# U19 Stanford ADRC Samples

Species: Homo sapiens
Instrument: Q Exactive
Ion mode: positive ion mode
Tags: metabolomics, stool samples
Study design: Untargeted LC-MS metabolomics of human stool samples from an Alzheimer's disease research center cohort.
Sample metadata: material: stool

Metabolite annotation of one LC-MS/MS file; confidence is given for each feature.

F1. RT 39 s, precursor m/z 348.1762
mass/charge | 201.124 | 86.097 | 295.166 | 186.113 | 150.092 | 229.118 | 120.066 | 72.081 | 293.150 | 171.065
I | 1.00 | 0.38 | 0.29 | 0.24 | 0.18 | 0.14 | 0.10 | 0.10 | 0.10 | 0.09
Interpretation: Ion C14H26N3O7+, likely [M+H]+ of C14H25N3O7; structure open. Likely class: Polypeptides. Confidence 0.98.
Peak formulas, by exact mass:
- 229.118 = C10H17N2O4+
- 201.124 = C9H17N2O3+
- 186.113 = C9H16NO3+
- 171.065 = C8H11O4+
- 150.092 = C9H12NO+
- 120.066 = C4H10NO3+
- 86.097 = C5H12N+
- 72.081 = C4H10N+

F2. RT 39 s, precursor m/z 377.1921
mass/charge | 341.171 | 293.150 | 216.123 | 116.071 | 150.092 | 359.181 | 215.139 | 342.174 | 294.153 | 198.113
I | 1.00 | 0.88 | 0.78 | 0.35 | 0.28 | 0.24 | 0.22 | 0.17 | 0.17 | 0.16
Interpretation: Ion C16H29N2O8+, likely [M+H]+ of C16H28N2O8; structure open. Confidence 0.89.
Peak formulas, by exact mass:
- 359.181 = C16H27N2O7+ (loss of H2O)
- 341.171 = C16H25N2O6+ (loss of 2 H2O)
- 293.150 = C15H21N2O4+ (loss of CH8O4)
- 216.123 = C10H18NO4+
- 215.139 = C10H19N2O3+
- 198.113 = C10H16NO3+
- 150.092 = C9H12NO+
- 116.071 = C5H10NO2+
Ranked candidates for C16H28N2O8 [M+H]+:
- CC(C)C(NCC(=O)C(O)C(O)C(O)CO)C(=O)N1CCCC1C(=O)O (in silico): 0.09
- CC(C)C(NCC1(O)OC(CO)C(O)C1O)C(=O)N1CCCC1C(=O)O (in silico): 0.05
- other: 0.86

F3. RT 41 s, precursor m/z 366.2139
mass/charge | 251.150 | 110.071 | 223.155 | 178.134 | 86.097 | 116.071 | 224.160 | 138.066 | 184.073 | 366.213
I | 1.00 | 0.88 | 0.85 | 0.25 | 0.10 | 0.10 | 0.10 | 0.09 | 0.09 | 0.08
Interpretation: Ion C17H28N5O4+, likely [M+H]+ of C17H27N5O4; structure open. Likely class: Carboxylic acids and derivatives. Confidence 0.98.
Peak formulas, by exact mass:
- 366.213 = precursor
- 251.150 = C12H19N4O2+
- 223.155 = C11H19N4O+
- 178.134 = C10H16N3+
- 138.066 = C6H8N3O+
- 116.071 = C5H10NO2+
- 110.071 = C5H8N3+
- 86.097 = C5H12N+
Ranked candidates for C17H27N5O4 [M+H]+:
- CC(C)CC(NC(=O)C(N)Cc1cnc[nH]1)C(=O)N1CCCC1C(=O)O: 0.44
- CCC(C)C(NC(=O)C(N)Cc1cnc[nH]1)C(=O)N1CCCC1C(=O)O: 0.16
- other: 0.40

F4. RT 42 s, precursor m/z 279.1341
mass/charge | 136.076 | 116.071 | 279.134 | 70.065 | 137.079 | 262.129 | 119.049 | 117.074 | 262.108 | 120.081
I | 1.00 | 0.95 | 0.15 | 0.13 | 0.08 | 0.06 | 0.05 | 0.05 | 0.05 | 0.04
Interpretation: Putatively tyrosyl-proline (C14H18N2O4, [M+H]+): NC(Cc1ccc(O)cc1)C(=O)N1CCCC1C(=O)O.
Peak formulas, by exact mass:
- 279.134 = precursor
- 262.108 = C14H16NO4+ (loss of NH3)
- 136.076 = C8H10NO+ tyrosine immonium
- 120.081 = C8H10N+ phenylalanine immonium
- 119.049 = C8H7O+
- 116.071 = C5H10NO2+ (*N1CCCC1C(=O)O)
- 70.065 = C4H8N+ pyrrolinium (proline/pyrrolidine immonium)

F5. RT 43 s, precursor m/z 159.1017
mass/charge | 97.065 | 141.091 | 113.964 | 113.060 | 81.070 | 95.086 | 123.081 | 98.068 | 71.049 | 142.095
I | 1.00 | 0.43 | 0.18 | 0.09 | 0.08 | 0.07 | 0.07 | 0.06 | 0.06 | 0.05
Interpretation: Ion C8H15O3+, likely [M+H]+ of C8H14O3; structure open. Confidence 0.91.
Peak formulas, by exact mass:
- 141.091 = C8H13O2+ (loss of H2O)
- 123.081 = C8H11O+ (loss of 2 H2O)
- 113.060 = C6H9O2+ (loss of C2H6O)
- 97.065 = C6H9O+ (loss of C2H6O2)
- 95.086 = C7H11+ (loss of CH2O2 + H2O)
- 81.070 = C6H9+ (loss of C2H6O3)
- 71.049 = C4H7O+ (loss of C4H8O2)

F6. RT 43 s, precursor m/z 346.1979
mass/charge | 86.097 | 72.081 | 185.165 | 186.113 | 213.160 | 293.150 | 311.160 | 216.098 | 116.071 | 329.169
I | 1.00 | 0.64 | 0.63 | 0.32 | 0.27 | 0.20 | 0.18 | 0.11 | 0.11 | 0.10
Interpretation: Ion C15H28N3O6+, likely [M+H]+ of C15H27N3O6; structure open. Confidence 0.99.
Peak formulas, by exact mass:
- 311.160 = C15H23N2O5+ (loss of H2O + NH3)
- 293.150 = C15H21N2O4+ (loss of 2 H2O + NH3)
- 216.098 = C8H14N3O4+
- 213.160 = C11H21N2O2+
- 186.113 = C9H16NO3+
- 185.165 = C10H21N2O+
- 116.071 = C5H10NO2+
- 86.097 = C5H12N+
- 72.081 = C4H10N+
Ranked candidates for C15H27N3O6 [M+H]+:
- Val-Leu-Asp, CC(C)CC(NC(=O)C(N)C(C)C)C(=O)NC(CC(=O)O)C(=O)O: 0.07
- Val-Ile-Asp, CCC(C)C(NC(=O)C(N)C(C)C)C(=O)NC(CC(=O)O)C(=O)O: 0.04
- other: 0.89

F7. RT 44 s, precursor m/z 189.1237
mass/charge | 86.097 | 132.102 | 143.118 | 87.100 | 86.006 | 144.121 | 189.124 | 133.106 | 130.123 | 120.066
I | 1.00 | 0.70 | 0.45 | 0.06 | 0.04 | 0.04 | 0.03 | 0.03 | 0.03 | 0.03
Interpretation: Ion C8H17N2O3+, likely [M+H]+ of C8H16N2O3; structure open. Likely class: Carboxylic acids and derivatives. Confidence 0.95.
Peak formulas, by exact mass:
- 189.124 = precursor
- 143.118 = C7H15N2O+ (loss of CH2O2)
- 132.102 = C6H14NO2+ (loss of C2H3NO)
- 86.097 = C5H12N+
Ranked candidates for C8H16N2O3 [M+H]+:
- Gly-Ile, CCC(C)C(NC(=O)CN)C(=O)O: 0.15
- Gly-Leu, CC(C)CC(NC(=O)CN)C(=O)O: 0.12
- other: 0.73

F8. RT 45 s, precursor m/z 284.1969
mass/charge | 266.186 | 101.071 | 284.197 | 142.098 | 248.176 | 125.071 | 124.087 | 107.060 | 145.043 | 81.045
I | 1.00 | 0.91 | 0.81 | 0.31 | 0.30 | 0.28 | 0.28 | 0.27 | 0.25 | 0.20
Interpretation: Ion C14H26N3O3+, likely [M+H]+ of C14H25N3O3; structure open. Confidence 0.73.
Peak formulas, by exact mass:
- 284.197 = precursor
- 266.186 = C14H24N3O2+ (loss of H2O)
- 248.176 = C14H22N3O+ (loss of 2 H2O)
- 142.098 = C6H12N3O+
- 125.071 = C6H9N2O+
- 124.087 = C6H10N3+
- 107.060 = C6H7N2+
- 101.071 = C4H9N2O+
- 81.045 = C4H5N2+

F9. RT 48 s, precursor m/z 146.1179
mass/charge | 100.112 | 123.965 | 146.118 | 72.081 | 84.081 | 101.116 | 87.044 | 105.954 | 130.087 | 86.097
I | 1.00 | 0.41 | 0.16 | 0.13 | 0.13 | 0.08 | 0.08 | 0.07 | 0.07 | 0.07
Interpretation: Composition C7H16NO2+; not identified further. Likely class: Carboxylic acids and derivatives. Confidence 1.00.
Peak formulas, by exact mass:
- 146.118 = precursor
- 130.087 = C6H12NO2+ (loss of CH4)
- 100.112 = C6H14N+ (loss of CH2O2)
- 87.044 = C4H7O2+ (loss of C3H9N)
- 86.097 = C5H12N+ (loss of C2H4O2)
- 84.081 = C5H10N+ (loss of C2H6O2)
- 72.081 = C4H10N+ (loss of C3H6O2)

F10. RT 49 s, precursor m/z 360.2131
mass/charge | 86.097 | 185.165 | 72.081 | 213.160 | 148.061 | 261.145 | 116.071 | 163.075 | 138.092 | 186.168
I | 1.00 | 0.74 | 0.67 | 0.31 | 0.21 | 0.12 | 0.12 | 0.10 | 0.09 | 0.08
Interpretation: Ion C16H30N3O6+, likely [M+H]+ of C16H29N3O6; structure open. Likely class: Polypeptides. Confidence 0.94.
Peak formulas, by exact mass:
- 261.145 = C11H21N2O5+ (loss of C5H9NO)
- 213.160 = C11H21N2O2+
- 185.165 = C10H21N2O+
- 163.075 = C10H11O2+
- 148.061 = C5H10NO4+
- 138.092 = C8H12NO+
- 116.071 = C5H10NO2+
- 86.097 = C5H12N+
- 72.081 = C4H10N+
Ranked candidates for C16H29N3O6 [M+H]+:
- Ile-Val-Glu, CCC(C)C(N)C(=O)NC(C(=O)NC(CCC(=O)O)C(=O)O)C(C)C: 0.48
- Leu-Val-Glu, CC(C)CC(N)C(=O)NC(C(=O)NC(CCC(=O)O)C(=O)O)C(C)C: 0.06
- Val-Ile-Glu, CCC(C)C(NC(=O)C(N)C(C)C)C(=O)NC(CCC(=O)O)C(=O)O: 0.04
- other: 0.42

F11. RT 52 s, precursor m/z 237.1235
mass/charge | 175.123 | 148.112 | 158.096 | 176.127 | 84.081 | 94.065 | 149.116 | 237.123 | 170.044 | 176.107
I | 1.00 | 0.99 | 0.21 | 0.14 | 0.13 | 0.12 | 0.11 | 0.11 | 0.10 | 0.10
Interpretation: Composition C12H17N2O3+; not identified further. Confidence 1.00.
Peak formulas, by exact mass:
- 237.123 = precursor
- 176.107 = C11H14NO+ (loss of CH3NO2)
- 175.123 = C11H15N2+ (loss of CH2O3)
- 158.096 = C11H12N+ (loss of CH5NO3)
- 148.112 = C10H14N+ (loss of C2H3NO3)
- 94.065 = C6H8N+
- 84.081 = C5H10N+
Ranked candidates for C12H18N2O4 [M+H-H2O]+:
- pyrraline, NC(CCCCn1c(C=O)ccc1CO)C(=O)O: 0.25
- other: 0.75

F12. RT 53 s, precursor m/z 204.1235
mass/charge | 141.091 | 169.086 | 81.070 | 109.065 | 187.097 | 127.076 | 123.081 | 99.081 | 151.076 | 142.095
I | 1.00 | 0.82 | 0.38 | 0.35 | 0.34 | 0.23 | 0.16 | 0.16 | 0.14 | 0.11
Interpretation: Ion C9H18NO4+, likely [M+NH4]+ of C9H14O4; structure open. Confidence 0.93.
Peak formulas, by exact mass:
- 187.097 = C9H15O4+ (loss of NH3)
- 169.086 = C9H13O3+ (loss of H2O + NH3)
- 151.076 = C9H11O2+ (loss of 2 H2O + NH3)
- 141.091 = C8H13O2+ (loss of CH5NO2)
- 127.076 = C7H11O2+ (loss of C2H7NO2)
- 123.081 = C8H11O+ (loss of CH7NO3)
- 109.065 = C7H9O+ (loss of C2H9NO3)
- 99.081 = C6H11O+
- 81.070 = C6H9+

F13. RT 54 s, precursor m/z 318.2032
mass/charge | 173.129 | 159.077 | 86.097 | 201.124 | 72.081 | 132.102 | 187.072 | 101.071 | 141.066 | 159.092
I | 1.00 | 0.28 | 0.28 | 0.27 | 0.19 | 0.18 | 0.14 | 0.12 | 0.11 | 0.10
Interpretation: Ion C14H28N3O5+, likely [M+H]+ of C14H27N3O5; structure open. Confidence 0.99.
Peak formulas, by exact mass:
- 201.124 = C9H17N2O3+
- 187.072 = C7H11N2O4+
- 173.129 = C8H17N2O2+
- 159.092 = C10H11N2+
- 159.077 = C6H11N2O3+
- 141.066 = C6H9N2O2+
- 132.102 = C6H14NO2+
- 101.071 = C4H9N2O+
- 86.097 = C5H12N+
- 72.081 = C4H10N+
Ranked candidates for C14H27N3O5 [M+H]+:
- Thr-Val-Val, CC(C)C(NC(=O)C(NC(=O)C(N)C(C)O)C(C)C)C(=O)O: 0.16
- Ser-Leu-Val, CC(C)CC(NC(=O)C(N)CO)C(=O)NC(C(=O)O)C(C)C: 0.03
- other: 0.81

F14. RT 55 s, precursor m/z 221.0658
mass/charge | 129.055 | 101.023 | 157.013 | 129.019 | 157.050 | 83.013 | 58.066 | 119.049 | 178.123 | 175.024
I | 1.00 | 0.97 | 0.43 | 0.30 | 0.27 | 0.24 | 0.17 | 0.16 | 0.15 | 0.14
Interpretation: Ion C8H13O7+, likely [M+H]+ of C8H12O7; structure open. Confidence 0.95.
Peak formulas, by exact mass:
- 175.024 = C6H7O6+ (loss of C2H6O)
- 157.050 = C7H9O4+ (loss of CH2O2 + H2O)
- 157.013 = C6H5O5+ (loss of C2H8O2)
- 129.055 = C6H9O3+ (loss of C2H4O4)
- 129.019 = C5H5O4+ (loss of C3H8O3)
- 101.023 = C4H5O3+
- 83.013 = C4H3O2+
Ranked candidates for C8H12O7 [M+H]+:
- 2-(2-ethoxy-1-hydroxy-2-oxoethyl)butanedioic acid, CCOC(=O)C(O)C(CC(=O)O)C(=O)O: 0.17
- 2-(2-ethoxy-2-oxoethyl)-3-hydroxybutanedioic acid, CCOC(=O)CC(C(=O)O)C(O)C(=O)O: 0.14
- 2-(2-ethoxy-2-oxoethyl)-2-hydroxybutanedioic acid, CCOC(=O)CC(O)(CC(=O)O)C(=O)O: 0.04
- 2-ethoxycarbonyl-2-(1-hydroxyethyl)propanedioic acid, CCOC(=O)C(C(=O)O)(C(=O)O)C(C)O: 0.04
- other: 0.61

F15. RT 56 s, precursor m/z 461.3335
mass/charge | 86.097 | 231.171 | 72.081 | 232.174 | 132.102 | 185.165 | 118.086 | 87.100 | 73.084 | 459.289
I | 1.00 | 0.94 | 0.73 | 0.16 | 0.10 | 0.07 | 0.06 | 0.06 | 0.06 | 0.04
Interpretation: Composition C22H45N4O6+; not identified further. Likely class: Carboxylic acids and derivatives. Confidence 0.98.
Peak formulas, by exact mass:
- 231.171 = C11H23N2O3+
- 185.165 = C10H21N2O+
- 132.102 = C6H14NO2+
- 118.086 = C5H12NO2+
- 86.097 = C5H12N+
- 72.081 = C4H10N+

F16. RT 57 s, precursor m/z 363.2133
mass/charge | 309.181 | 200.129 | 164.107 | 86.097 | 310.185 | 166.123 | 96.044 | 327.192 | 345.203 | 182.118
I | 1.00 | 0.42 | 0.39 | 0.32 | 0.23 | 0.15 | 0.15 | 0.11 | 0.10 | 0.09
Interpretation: Ion C16H31N2O7+, likely [M+H]+ of C16H30N2O7; structure open. Confidence 0.98.
Peak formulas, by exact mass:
- 345.203 = C16H29N2O6+ (loss of H2O)
- 327.192 = C16H27N2O5+ (loss of 2 H2O)
- 309.181 = C16H25N2O4+ (loss of 3 H2O)
- 200.129 = C10H18NO3+
- 182.118 = C10H16NO2+
- 166.123 = C10H16NO+
- 164.107 = C10H14NO+
- 96.044 = C5H6NO+
- 86.097 = C5H12N+

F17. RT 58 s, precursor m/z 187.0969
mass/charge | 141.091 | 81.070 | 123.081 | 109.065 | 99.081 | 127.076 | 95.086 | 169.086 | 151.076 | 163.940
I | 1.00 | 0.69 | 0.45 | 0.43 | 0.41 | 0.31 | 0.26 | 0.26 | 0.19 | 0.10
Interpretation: Ion C9H15O4+, likely [M+H]+ of C9H14O4; structure open. Confidence 0.96.
Peak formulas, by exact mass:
- 169.086 = C9H13O3+ (loss of H2O)
- 151.076 = C9H11O2+ (loss of 2 H2O)
- 141.091 = C8H13O2+ (loss of CH2O2)
- 127.076 = C7H11O2+ (loss of C2H4O2)
- 123.081 = C8H11O+ (loss of CH2O2 + H2O)
- 109.065 = C7H9O+ (loss of C2H6O3)
- 99.081 = C6H11O+ (loss of C3H4O3)
- 95.086 = C7H11+ (loss of C2H4O4)
- 81.070 = C6H9+

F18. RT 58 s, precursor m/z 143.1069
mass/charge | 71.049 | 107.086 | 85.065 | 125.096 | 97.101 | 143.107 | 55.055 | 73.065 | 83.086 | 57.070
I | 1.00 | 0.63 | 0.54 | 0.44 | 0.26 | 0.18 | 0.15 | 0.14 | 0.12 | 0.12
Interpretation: Composition C8H15O2+; not identified further. Confidence 1.00.
Peak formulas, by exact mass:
- 143.107 = precursor
- 125.096 = C8H13O+ (loss of H2O)
- 107.086 = C8H11+ (loss of 2 H2O)
- 97.101 = C7H13+ (loss of CH2O2)
- 85.065 = C5H9O+ (loss of C3H6O)
- 83.086 = C6H11+ (loss of C2H4O2)
- 73.065 = C4H9O+ (loss of C4H6O)
- 71.049 = C4H7O+ (loss of C4H8O)
- 57.070 = C4H9+ (loss of C4H6O2)
- 55.055 = C4H7+ (loss of C4H8O2)

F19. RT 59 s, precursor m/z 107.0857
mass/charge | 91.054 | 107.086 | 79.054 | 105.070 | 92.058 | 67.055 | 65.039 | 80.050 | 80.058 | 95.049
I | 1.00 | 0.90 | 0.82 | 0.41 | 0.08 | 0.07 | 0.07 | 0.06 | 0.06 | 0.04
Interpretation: Composition C8H11+; not identified further. May be an in-source fragment. Confidence 1.00.
Peak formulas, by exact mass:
- 107.086 = precursor
- 91.054 = C7H7+ (loss of CH4)
- 79.054 = C6H7+ (loss of C2H4)
- 67.055 = C5H7+ (loss of C3H4)
- 65.039 = C5H5+ (loss of C3H6)

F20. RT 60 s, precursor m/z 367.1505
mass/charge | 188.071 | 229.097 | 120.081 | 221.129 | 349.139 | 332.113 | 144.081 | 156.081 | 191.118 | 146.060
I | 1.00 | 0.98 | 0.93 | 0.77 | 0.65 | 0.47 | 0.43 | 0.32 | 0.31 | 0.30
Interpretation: Ion C17H23N2O7+, likely [M+H]+ of C17H22N2O7; structure open. Confidence 0.96.
Peak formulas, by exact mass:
- 349.139 = C17H21N2O6+ (loss of H2O)
- 332.113 = C17H18NO6+ (loss of H2O + NH3)
- 229.097 = C13H13N2O2+
- 221.129 = C12H17N2O2+
- 191.118 = C11H15N2O+
- 188.071 = C11H10NO2+
- 156.081 = C11H10N+
- 146.060 = C9H8NO+
- 144.081 = C10H10N+
- 120.081 = C8H10N+
Ranked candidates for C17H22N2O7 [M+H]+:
- 1-beta-D-Glucopyranosyl-L-tryptophan, NC(Cc1cn(C2OC(CO)C(O)C(O)C2O)c2ccccc12)C(=O)O: 0.09
- Tryptophan 2-C-mannoside, NC(Cc1c(C2OC(CO)C(O)C(O)C2O)[nH]c2ccccc12)C(=O)O: 0.06
- other: 0.85

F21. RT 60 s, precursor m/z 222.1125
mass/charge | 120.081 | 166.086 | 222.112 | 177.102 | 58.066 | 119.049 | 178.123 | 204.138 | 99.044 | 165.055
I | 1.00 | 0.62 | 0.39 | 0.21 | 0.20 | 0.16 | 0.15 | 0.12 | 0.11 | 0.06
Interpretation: Level 3: C12H15NO3 | [M+H]+ | CCC(=O)NC(Cc1ccccc1)C(=O)O or isomer.
Peak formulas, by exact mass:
- 222.112 = precursor
- 178.123 = C11H16NO+ (loss of CO2)
- 166.086 = C9H12NO2+ (loss of C3H4O)
- 120.081 = C8H10N+
- 119.049 = C8H7O+
- 99.044 = C5H7O2+
- 58.066 = C3H8N+

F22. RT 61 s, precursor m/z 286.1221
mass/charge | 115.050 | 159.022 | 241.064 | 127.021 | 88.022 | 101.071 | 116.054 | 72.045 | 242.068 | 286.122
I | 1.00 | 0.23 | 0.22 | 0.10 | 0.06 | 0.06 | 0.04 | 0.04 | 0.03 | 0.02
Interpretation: Best ion formula, uncertain: C12H20N3O3S+. Confidence 0.52.
Peak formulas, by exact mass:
- 286.122 = precursor
- 241.064 = C10H13N2O3S+ (loss of C2H7N)
- 159.022 = C5H7N2O2S+
- 127.021 = C6H7OS+
- 115.050 = C4H7N2O2+
- 101.071 = C4H9N2O+
- 88.022 = C3H6NS+
- 72.045 = C3H6NO+

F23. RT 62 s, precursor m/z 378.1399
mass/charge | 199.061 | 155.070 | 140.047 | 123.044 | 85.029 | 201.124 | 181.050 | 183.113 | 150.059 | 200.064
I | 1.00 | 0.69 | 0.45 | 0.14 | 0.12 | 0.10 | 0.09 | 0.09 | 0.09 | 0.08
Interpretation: [M+NH4]+ of C15H20O10: Glucosyringic acid, COc1cc(C(=O)O)cc(OC)c1OC1OC(CO)C(O)C(O)C1O, or an isomer much like it. Likely class: Tannins. Confidence 0.91.
Peak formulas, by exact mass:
- 199.061 = C9H11O5+
- 181.050 = C9H9O4+
- 155.070 = C8H11O3+
- 140.047 = C7H8O3+•
- 123.044 = C7H7O2+
- 85.029 = C4H5O2+
Ranked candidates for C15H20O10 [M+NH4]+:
- Glucosyringic acid, COc1cc(C(=O)O)cc(OC)c1OC1OC(CO)C(O)C(O)C1O: 0.39
- Benzoic acid + 1O, 2MeO, O-Hex, COc1cc(C(=O)OC2OC(CO)C(O)C(O)C2O)cc(OC)c1O: 0.12
- other: 0.49

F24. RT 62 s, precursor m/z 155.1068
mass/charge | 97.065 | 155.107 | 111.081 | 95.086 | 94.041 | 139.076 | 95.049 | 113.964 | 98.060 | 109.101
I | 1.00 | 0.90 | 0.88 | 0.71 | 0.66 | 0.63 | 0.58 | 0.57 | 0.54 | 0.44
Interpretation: Ion C9H15O2+, likely [M+H]+ of C9H14O2; structure open. Confidence 0.94.
Peak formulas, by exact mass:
- 155.107 = precursor
- 139.076 = C8H11O2+ (loss of CH4)
- 111.081 = C7H11O+ (loss of C2H4O)
- 109.101 = C8H13+ (loss of CH2O2)
- 97.065 = C6H9O+ (loss of C3H6O)
- 95.086 = C7H11+ (loss of C2H4O2)
- 95.049 = C6H7O+ (loss of C3H8O)
- 94.041 = C6H6O+•
Ranked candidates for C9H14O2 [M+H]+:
- 4-methyloct-3-ene-2,7-dione, CC(=O)C=C(C)CCC(C)=O: 0.06
- 3-methyloct-3-ene-2,7-dione, CC(=O)CCC=C(C)C(C)=O: 0.06
- other: 0.88

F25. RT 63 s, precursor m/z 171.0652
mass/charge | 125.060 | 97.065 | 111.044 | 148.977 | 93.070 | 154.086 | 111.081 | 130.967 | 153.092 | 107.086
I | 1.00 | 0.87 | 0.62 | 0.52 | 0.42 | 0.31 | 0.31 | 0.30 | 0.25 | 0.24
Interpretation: Ion C8H11O4+, likely [M+H]+ of C8H10O4; structure open. Confidence 0.91.
Peak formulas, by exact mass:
- 125.060 = C7H9O2+ (loss of CH2O2)
- 111.044 = C6H7O2+ (loss of C2H4O2)
- 97.065 = C6H9O+ (loss of C2H2O3)
- 93.070 = C7H9+ (loss of CH2O4)

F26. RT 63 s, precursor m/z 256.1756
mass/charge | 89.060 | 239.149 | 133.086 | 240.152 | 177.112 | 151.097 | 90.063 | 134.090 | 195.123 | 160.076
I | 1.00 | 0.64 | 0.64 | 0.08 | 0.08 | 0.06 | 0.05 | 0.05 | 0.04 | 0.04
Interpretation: pentaethylene glycol, OCCOCCOCCOCCOCCO; C10H22O6, [M+NH4]+. No standard was run. Likely class: Organooxygen compounds. Confidence 0.91.
Peak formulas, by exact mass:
- 239.149 = C10H23O6+ (loss of NH3)
- 195.123 = C8H19O5+ (*OCCOCCOCCOCCO)
- 177.112 = C8H17O4+ (*CCOCCOCCOCCO)
- 151.097 = C6H15O4+ (*OCCOCCOCCO)
- 133.086 = C6H13O3+ (*CCOCCOCCO)
- 89.060 = C4H9O2+ (*CCOCCO)
Ranked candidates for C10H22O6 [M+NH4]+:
- pentaethylene glycol, OCCOCCOCCOCCOCCO: 0.91
- other: 0.09

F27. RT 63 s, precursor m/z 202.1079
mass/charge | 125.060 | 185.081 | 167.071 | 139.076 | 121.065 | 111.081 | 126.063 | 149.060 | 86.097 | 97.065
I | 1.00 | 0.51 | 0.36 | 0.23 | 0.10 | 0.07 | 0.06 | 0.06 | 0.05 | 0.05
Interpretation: Composition C9H16NO4+; not identified further. Confidence 1.00.
Peak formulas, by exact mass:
- 185.081 = C9H13O4+ (loss of NH3)
- 167.071 = C9H11O3+ (loss of H2O + NH3)
- 149.060 = C9H9O2+ (loss of 2 H2O + NH3)
- 139.076 = C8H11O2+ (loss of CH5NO2)
- 125.060 = C7H9O2+ (loss of C2H7NO2)
- 121.065 = C8H9O+ (loss of CH7NO3)
- 111.081 = C7H11O+ (loss of C2H5NO3)
- 97.065 = C6H9O+

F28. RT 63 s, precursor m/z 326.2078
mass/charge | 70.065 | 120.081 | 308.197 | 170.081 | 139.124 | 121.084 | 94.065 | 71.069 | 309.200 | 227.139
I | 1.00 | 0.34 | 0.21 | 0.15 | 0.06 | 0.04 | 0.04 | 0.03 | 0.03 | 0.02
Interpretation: Ion C16H28N3O4+, likely [M+H]+ of C16H27N3O4; structure open. Confidence 0.86.
Peak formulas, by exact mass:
- 308.197 = C16H26N3O3+ (loss of H2O)
- 170.081 = C8H12NO3+
- 139.124 = C8H15N2+
- 120.081 = C8H10N+
- 70.065 = C4H8N+
Ranked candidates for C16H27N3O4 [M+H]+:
- Ile-Pro-Pro, CCC(C)C(N)C(=O)N1CCCC1C(=O)N1CCCC1C(=O)O: 0.18
- Leu-Pro-Pro, CC(C)CC(N)C(=O)N1CCCC1C(=O)N1CCCC1C(=O)O: 0.11
- Pro-Ile-Pro, CCC(C)C(NC(=O)C1CCCN1)C(=O)N1CCCC1C(=O)O: 0.03
- other: 0.68

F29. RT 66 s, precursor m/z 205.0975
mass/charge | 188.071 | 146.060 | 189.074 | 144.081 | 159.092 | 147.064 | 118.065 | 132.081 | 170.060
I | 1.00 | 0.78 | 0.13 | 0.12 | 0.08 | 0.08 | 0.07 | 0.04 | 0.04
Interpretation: Level 2: Tryptophan | C11H12N2O2 | [M+H]+ | NC(Cc1c[nH]c2ccccc12)C(=O)O Ambiguous: O=C(O)CNCc1c[nH]c2ccccc12 fits too. Compound class: Organoheterocyclic compounds > Indoles and derivatives.
Peak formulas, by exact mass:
- 188.071 = C11H10NO2+ (loss of NH3)
- 170.060 = C11H8NO+ (loss of H2O + NH3)
- 159.092 = C10H11N2+ (loss of CH2O2)
- 146.060 = C9H8NO+ (loss of C2H5NO)
- 144.081 = C10H10N+ (loss of CH3NO2)
- 132.081 = C9H10N+ (loss of C2H3NO2)
- 118.065 = C8H8N+ (loss of C3H5NO2)

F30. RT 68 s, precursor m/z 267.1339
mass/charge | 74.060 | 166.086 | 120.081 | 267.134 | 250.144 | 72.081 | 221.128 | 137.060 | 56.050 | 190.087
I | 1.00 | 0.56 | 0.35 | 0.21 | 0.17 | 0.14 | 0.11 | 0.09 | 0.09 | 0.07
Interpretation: Putatively H-Thr-Phe-OH (C13H18N2O4, [M+H]+): C(Cc1ccccc1)(NC(=O)C(N)C(C)O)C(=O)O. Class: Organic acids and derivatives / Carboxylic acids and derivatives.
Peak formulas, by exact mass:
- 267.134 = precursor
- 221.128 = C12H17N2O2+ (loss of CH2O2)
- 166.086 = C9H12NO2+ (*NC(Cc1ccccc1)C(=O)O)
- 137.060 = C8H9O2+
- 120.081 = C8H10N+ phenylalanine immonium
- 74.060 = C3H8NO+
- 72.081 = C4H10N+
- 56.050 = C3H6N+

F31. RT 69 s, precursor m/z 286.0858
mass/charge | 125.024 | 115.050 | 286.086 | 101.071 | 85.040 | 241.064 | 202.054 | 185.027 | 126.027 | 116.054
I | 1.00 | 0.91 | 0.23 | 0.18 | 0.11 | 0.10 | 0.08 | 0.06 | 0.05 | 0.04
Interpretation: Best ion formula, uncertain: C11H16N3O4S+. Confidence 0.63.
Peak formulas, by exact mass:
- 286.086 = precursor
- 241.064 = C10H13N2O3S+ (loss of CH3NO)
- 202.054 = C8H12NO3S+ (loss of C3H4N2O)
- 185.027 = C8H9O3S+
- 125.024 = C6H5O3+
- 115.050 = C4H7N2O2+
- 101.071 = C4H9N2O+
- 85.040 = C3H5N2O+

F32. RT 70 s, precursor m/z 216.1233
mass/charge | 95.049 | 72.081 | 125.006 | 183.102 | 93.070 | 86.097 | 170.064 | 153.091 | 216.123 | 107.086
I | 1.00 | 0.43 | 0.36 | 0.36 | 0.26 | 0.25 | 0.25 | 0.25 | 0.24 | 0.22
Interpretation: Composition C10H18NO4+; not identified further. Confidence 0.99.
Peak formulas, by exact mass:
- 216.123 = precursor
- 153.091 = C9H13O2+ (loss of CH5NO2)
- 107.086 = C8H11+
- 95.049 = C6H7O+
- 93.070 = C7H9+

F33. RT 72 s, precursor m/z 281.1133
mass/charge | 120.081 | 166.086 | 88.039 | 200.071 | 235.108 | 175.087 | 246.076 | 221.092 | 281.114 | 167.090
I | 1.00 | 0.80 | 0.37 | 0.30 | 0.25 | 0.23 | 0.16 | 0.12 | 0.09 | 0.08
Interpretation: [M+H]+, C13H16N2O5, C(C(=O)O)C(N)C(O)=NC(Cc1ccccc1)C(=O)O, Asp-Phe [level 2].
Peak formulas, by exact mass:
- 281.114 = precursor
- 246.076 = C13H12NO4+ (loss of H2O + NH3)
- 235.108 = C12H15N2O3+ (loss of CH2O2)
- 221.092 = C11H13N2O3+ (*C(N)C(O)=NC(Cc1ccccc1)C(=O)O)
- 200.071 = C12H10NO2+ (loss of CH7NO3)
- 175.087 = C10H11N2O+
- 166.086 = C9H12NO2+
- 120.081 = C8H10N+ phenylalanine immonium
- 88.039 = C3H6NO2+

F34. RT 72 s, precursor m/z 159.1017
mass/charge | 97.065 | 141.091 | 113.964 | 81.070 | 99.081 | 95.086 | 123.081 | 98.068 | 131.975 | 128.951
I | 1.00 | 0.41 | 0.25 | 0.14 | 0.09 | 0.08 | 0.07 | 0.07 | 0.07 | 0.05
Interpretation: Ion C8H15O3+, likely [M+H]+ of C8H14O3; structure open. Confidence 0.96.
Peak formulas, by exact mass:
- 141.091 = C8H13O2+ (loss of H2O)
- 123.081 = C8H11O+ (loss of 2 H2O)
- 99.081 = C6H11O+ (loss of C2H4O2)
- 97.065 = C6H9O+ (loss of C2H6O2)
- 95.086 = C7H11+ (loss of CH2O2 + H2O)
- 81.070 = C6H9+ (loss of C2H6O3)

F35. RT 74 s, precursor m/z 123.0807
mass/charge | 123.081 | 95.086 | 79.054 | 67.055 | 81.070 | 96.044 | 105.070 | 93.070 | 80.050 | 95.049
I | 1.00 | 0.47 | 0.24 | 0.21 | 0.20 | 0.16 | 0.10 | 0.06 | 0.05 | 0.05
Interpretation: Composition C8H11O+; not identified further. Confidence 1.00.
Peak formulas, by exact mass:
- 123.081 = precursor
- 105.070 = C8H9+ (loss of H2O)
- 95.086 = C7H11+ (loss of CO)
- 95.049 = C6H7O+ (loss of C2H4)
- 93.070 = C7H9+ (loss of CH2O)
- 81.070 = C6H9+ (loss of C2H2O)
- 79.054 = C6H7+ (loss of C2H4O)
- 67.055 = C5H7+ (loss of C3H4O)

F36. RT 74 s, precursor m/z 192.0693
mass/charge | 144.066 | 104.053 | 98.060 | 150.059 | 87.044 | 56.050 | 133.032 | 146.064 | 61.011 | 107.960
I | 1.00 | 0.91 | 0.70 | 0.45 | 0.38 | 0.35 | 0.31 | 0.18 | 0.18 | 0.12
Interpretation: Tentative: N-acetyl-dl-methionine (C7H13NO3S, [M+H]+), O=C(O)C(CCSC)NC(C)=O, or a close isomer. The isomer CCCC(=O)NC(CS)C(=O)O fits about as well. Class: Organic acids and derivatives > Carboxylic acids and derivatives.
Peak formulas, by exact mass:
- 150.059 = C5H12NO2S+ (loss of C2H2O)
- 146.064 = C6H12NOS+ (loss of CH2O2)
- 144.066 = C6H10NO3+ (loss of CH4S)
- 133.032 = C5H9O2S+ (loss of C2H5NO)
- 104.053 = C4H10NS+ (loss of C3H4O3)
- 98.060 = C5H8NO+ (loss of C2H6O2S)
- 61.011 = C2H5S+
- 56.050 = C3H6N+

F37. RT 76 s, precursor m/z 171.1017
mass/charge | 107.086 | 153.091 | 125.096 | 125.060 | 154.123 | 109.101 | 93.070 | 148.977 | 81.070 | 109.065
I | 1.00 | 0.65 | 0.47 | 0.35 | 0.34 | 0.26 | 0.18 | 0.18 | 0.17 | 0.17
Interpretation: Ion C9H15O3+, likely [M+H]+ of C9H14O3; structure open. Confidence 0.94.
Peak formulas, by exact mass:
- 153.091 = C9H13O2+ (loss of H2O)
- 125.096 = C8H13O+ (loss of CH2O2)
- 125.060 = C7H9O2+ (loss of C2H6O)
- 109.101 = C8H13+ (loss of CH2O3)
- 109.065 = C7H9O+ (loss of C2H6O2)
- 107.086 = C8H11+ (loss of CH2O2 + H2O)
- 93.070 = C7H9+ (loss of C2H6O3)
- 81.070 = C6H9+ (loss of C3H6O3)

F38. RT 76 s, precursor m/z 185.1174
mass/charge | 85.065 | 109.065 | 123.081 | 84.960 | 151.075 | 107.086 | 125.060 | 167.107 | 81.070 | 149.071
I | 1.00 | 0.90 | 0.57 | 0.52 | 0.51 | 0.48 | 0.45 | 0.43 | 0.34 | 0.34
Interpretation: Ion C10H17O3+, likely [M+H]+ of C10H16O3; structure open. Confidence 0.80.
Peak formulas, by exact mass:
- 167.107 = C10H15O2+ (loss of H2O)
- 151.075 = C9H11O2+ (loss of CH6O)
- 125.060 = C7H9O2+ (loss of C3H8O)
- 123.081 = C8H11O+ (loss of C2H6O2)
- 109.065 = C7H9O+ (loss of C3H8O2)
- 107.086 = C8H11+ (loss of C2H6O3)
- 85.065 = C5H9O+
- 81.070 = C6H9+
